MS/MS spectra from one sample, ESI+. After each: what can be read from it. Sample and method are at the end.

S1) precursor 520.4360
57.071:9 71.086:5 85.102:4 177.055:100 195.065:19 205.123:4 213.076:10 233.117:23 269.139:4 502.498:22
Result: C32H58NO4+; most likely C32H54O4 as [M+NH4]+. No structure assigned. Confidence 0.94. It comes off at 17.9 min.
Assigned peaks: 57.071 C4H9+ | 71.086 C5H11+ | 85.102 C6H13+ | 177.055 C10H9O3+ | 195.065 C10H11O4+ | 205.123 C13H17O2+ | 233.117 C14H17O3+

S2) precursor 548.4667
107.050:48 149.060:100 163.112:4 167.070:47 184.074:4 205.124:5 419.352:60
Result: The ion is best explained as C34H62NO4+. It comes off at 17.9 min.
Assigned peaks: 107.050 C7H7O+ | 149.060 C9H9O2+ | 163.112 C11H15O+ | 167.070 C9H11O3+ | 205.124 C13H17O2+ | 419.352 C27H47O3+ (loss of C7H15NO)

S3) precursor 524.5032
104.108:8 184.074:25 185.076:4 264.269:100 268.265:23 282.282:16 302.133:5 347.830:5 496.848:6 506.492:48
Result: Lipid: Cer 18:1;O2/15:0 (C33H65NO3, [M+H]+). Double-bond positions are not determined. It comes off at 18.0 min.
Assigned peaks: 264.269 C18H34N+ | 268.265 C17H34NO+

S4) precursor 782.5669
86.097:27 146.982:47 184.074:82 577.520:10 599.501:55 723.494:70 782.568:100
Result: Composition C42H82NNaO8P+; not identified further. Class: Glycerophospholipids. Confidence 0.97. It comes off at 18.1 min.
Assigned peaks: 86.097 C5H12N+ | 146.982 C2H5NaO4P+ | 599.501 C37H68NaO4+ (loss of C5H14NO4P) | 723.494 C39H73NaO8P+ (loss of C3H9N) | 782.568 C42H82NNaO8P+ (precursor)

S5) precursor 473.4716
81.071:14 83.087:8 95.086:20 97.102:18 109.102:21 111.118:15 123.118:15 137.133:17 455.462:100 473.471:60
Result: Best ion formula, uncertain: C33H61O+. Confidence 0.87. It comes off at 17.8 min.
Assigned peaks: 81.071 C6H9+ | 83.087 C6H11+ | 95.086 C7H11+ | 97.102 C7H13+ | 109.102 C8H13+ | 111.118 C8H15+ | 123.118 C9H15+ | 137.133 C10H17+ | 455.462 C33H59+ (loss of H2O) | 473.471 C33H61O+ (precursor)

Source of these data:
MS platform: Q Exactive
Sample metadata: run type: standard; material: lipid standard mix
Data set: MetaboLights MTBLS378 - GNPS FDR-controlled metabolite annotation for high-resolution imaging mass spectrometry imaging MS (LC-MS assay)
Keywords: GNPS Metabolomics MetaboLights
Repository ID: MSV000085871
